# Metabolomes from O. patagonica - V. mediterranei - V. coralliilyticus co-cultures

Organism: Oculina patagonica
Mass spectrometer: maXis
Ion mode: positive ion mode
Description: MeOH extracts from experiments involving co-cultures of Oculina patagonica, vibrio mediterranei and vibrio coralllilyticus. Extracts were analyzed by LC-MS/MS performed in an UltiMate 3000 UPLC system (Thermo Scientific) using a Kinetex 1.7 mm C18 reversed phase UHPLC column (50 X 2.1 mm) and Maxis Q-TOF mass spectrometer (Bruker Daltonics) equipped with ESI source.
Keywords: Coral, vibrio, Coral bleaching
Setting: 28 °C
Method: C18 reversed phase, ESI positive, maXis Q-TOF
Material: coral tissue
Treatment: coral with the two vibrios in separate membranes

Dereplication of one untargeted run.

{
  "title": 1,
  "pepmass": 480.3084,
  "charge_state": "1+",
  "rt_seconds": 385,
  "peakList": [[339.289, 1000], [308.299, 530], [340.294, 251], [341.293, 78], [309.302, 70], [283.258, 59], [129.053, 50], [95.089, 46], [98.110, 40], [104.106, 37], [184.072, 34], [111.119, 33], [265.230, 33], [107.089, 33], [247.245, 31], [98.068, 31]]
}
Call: [M+H]+ of LPE 18:1, C23H46NO7P (rule-based lipid annotation).
Fragment ions: 339.289 C21H39O3+

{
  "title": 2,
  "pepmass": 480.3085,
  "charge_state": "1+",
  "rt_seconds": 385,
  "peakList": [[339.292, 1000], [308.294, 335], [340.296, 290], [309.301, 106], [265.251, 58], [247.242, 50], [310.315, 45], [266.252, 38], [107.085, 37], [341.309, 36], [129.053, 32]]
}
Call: Level 3: LPE 18:1 | C23H46NO7P | [M+H]+.
Fragment ions: 339.292 C21H39O3+; 308.294 C20H38NO+; 265.251 C18H33O+; 247.242 C18H31+

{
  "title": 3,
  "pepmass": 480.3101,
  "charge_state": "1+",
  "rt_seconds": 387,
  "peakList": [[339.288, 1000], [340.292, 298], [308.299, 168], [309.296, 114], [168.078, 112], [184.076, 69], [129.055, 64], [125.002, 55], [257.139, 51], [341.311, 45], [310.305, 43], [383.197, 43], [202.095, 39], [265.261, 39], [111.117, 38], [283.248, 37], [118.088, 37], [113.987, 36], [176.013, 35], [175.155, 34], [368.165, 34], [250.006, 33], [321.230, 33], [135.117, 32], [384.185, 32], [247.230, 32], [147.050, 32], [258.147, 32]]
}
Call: Ion formula C23H47NO7P+; adduct and structure open.
Fragment ions: 339.288 C21H39O3+; 184.076 C12H10NO+; 168.078 C5H15NO3P+; 129.055 C6H9O3+

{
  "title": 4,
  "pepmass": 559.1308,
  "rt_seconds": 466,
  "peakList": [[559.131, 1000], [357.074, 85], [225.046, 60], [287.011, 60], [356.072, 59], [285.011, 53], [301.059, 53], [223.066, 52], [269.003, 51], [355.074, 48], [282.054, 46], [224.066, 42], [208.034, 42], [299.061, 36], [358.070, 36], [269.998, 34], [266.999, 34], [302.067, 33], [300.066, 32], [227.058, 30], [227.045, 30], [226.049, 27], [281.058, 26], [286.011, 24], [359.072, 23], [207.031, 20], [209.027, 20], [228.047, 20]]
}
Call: Unknown.

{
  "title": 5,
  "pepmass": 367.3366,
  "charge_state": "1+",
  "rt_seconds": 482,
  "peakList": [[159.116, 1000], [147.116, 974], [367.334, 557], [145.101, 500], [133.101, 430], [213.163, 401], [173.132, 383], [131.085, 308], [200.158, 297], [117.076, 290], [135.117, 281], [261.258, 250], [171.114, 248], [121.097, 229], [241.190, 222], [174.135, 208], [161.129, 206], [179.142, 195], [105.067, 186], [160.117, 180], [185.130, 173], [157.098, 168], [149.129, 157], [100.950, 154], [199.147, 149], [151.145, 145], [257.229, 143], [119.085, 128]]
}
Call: Ion formula C27H43+; adduct and structure open. Class: Steroids and steroid derivatives.
Fragment ions: 367.334 C27H43+ (precursor); 261.258 C19H33+; 257.229 C19H29+; 213.163 C16H21+; 199.147 C15H19+; 173.132 C13H17+; 159.116 C12H15+; 147.116 C11H15+; 145.101 C11H13+; 135.117 C10H15+; 133.101 C10H13+; 131.085 C10H11+; 119.085 C9H11+

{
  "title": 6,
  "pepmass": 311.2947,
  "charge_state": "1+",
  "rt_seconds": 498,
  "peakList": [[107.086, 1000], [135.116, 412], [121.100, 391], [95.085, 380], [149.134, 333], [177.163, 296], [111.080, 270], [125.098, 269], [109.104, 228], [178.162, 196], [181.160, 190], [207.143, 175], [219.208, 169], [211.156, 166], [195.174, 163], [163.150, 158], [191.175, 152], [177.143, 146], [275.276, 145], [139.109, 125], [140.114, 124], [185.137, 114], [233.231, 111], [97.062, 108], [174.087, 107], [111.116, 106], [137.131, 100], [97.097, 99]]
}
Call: Ion formula C20H39O2+; adduct and structure open.
Fragment ions: 275.276 C20H35+ loss of 2 H2O; 195.174 C13H23O+; 181.160 C12H21O+; 163.150 C12H19+; 149.134 C11H17+; 135.116 C10H15+; 121.100 C9H13+; 111.116 C8H15+; 111.080 C7H11O+; 107.086 C8H11+; 95.085 C7H11+

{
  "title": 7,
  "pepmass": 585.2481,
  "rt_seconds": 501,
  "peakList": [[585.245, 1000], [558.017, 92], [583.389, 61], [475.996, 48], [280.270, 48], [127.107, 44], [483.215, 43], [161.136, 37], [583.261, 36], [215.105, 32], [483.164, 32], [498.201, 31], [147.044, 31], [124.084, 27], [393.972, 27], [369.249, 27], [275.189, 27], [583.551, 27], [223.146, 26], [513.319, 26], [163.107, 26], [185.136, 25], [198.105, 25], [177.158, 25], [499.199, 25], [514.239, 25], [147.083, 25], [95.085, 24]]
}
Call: No confident match or formula.

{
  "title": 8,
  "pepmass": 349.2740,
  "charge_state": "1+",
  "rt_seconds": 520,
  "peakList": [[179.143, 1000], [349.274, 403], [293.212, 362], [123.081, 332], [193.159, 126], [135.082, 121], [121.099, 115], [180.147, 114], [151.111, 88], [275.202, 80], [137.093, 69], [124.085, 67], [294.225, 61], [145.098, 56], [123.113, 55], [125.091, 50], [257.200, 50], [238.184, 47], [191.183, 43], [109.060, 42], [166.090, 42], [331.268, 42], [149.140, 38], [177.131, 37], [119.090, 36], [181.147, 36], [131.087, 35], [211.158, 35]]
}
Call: Ion formula C22H37O3+; adduct and structure open.
Structure candidates for C22H36O3 [M+H]+, most likely first: 12,15-Epoxy-13,14-dimethyleicosa-10,12,14-trienoic acid, CCCCCc1oc(C=CCCCCCCCCC(=O)O)c(C)c1C (0.19); CCCC=Cc1oc(CCCCCCCCCCC(=O)O)c(C)c1C (0.19); not listed (0.62)
Fragment ions: 349.274 C22H37O3+ (precursor); 293.212 C18H29O3+ loss of C4H8; 275.202 C18H27O2+ loss of C4H10O; 193.159 C13H21O+; 179.143 C12H19O+; 151.111 C10H15O+; 123.081 C8H11O+

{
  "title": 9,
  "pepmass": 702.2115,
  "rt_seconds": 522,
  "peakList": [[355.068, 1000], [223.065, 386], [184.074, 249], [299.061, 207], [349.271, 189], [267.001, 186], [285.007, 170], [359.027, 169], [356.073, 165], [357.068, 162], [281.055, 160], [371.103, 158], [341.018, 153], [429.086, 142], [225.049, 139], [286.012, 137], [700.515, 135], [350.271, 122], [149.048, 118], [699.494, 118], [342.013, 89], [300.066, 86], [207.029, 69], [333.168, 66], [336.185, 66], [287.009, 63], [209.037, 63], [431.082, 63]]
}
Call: No annotation.

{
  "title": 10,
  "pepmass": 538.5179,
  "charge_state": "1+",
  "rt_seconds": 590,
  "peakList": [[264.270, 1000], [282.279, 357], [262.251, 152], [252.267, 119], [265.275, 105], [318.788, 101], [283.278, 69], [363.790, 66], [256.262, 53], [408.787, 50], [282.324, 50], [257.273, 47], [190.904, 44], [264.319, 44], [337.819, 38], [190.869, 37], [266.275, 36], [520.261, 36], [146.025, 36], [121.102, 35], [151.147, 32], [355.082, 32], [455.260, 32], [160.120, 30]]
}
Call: Lipid: Cer 18:1;O2/16:0 (C34H67NO3, [M+H]+).
Fragment ions: 282.279 C18H36NO+; 264.270 C18H34N+; 262.251 C18H32N+; 256.262 C16H34NO+; 252.267 C17H34N+

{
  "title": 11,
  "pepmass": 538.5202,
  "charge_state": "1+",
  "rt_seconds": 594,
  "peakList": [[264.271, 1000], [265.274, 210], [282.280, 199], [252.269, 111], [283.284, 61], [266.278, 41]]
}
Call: Lipid: Cer 18:1;O2/16:0 (C34H67NO3, [M+H]+).
Fragment ions: 282.280 C18H36NO+; 264.271 C18H34N+; 252.269 C17H34N+

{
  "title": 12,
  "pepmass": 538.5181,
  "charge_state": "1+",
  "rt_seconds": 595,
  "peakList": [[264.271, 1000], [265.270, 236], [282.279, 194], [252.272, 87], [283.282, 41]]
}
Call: Head-group and chain ions give ceramide: Cer 18:1;O2/16:0, C34H67NO3, [M+H]+.
Fragment ions: 282.279 C18H36NO+; 264.271 C18H34N+

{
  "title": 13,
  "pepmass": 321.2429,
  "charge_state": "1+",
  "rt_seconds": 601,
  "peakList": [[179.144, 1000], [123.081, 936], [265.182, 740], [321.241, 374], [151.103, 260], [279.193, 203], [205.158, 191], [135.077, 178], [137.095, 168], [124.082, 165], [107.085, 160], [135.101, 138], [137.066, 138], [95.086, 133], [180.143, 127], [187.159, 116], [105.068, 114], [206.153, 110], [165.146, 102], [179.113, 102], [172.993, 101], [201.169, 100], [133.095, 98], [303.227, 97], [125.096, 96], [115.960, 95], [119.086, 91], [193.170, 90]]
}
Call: Ion formula C20H33O3+; adduct and structure open.
Fragment ions: 321.241 C20H33O3+ (precursor); 265.182 C16H25O3+ loss of C4H8; 205.158 C14H21O+; 179.144 C12H19O+; 137.095 C9H13O+; 135.101 C6H15O3+; 125.096 C8H13O+; 123.081 C8H11O+; 119.086 C9H11+; 107.085 C8H11+; 95.086 C7H11+

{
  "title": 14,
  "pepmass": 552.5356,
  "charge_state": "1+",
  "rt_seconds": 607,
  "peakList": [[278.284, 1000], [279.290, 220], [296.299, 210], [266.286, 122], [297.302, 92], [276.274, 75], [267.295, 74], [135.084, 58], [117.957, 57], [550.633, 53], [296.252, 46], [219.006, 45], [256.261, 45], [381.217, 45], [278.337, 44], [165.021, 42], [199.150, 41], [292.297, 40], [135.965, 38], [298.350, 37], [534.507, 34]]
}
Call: Ion C35H70NO3+, likely [M+H]+ of C35H69NO3; structure open.
Fragment ions: 278.284 C19H36N+; 266.286 C18H36N+; 199.150 C15H19+

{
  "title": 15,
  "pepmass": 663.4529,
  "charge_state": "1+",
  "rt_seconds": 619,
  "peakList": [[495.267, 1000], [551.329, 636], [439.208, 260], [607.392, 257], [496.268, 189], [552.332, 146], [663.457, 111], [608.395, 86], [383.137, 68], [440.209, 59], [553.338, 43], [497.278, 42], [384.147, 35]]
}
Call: [M+H]+, C42H63O4P, CC(C)(C)c1ccc(OP(=O)(Oc2ccc(C(C)(C)C)cc2C(C)(C)C)Oc2ccc(C(C)(C)C)cc2C(C)(C)C)c(C(C)(C)C)c1, Tris(2,4-di-tert-butylphenyl)phosphate [level 2].
Fragment ions: 663.457 C42H64O4P+ (precursor); 607.392 C38H56O4P+ loss of C4H8; 551.329 C34H48O4P+; 497.278 C30H42O4P+; 495.267 C30H40O4P+

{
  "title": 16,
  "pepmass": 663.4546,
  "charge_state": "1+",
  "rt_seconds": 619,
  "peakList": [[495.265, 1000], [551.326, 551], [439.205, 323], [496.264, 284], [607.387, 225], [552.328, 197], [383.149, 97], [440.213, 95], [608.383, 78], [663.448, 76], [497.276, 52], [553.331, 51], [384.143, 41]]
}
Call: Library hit: Tris(2,4-di-tert-butylphenyl)phosphate; C42H63O4P; [M+H]+; P(=O)(Oc1ccc(C(C)(C)C)cc1C(C)(C)C)(Oc1ccc(C(C)(C)C)cc1C(C)(C)C)Oc1ccc(C(C)(C)C)cc1C(C)(C)C.
Fragment ions: 663.448 C42H64O4P+ (precursor); 607.387 C38H56O4P+ loss of C4H8; 551.326 C34H48O4P+; 495.265 C30H40O4P+; 439.205 C26H32O4P+
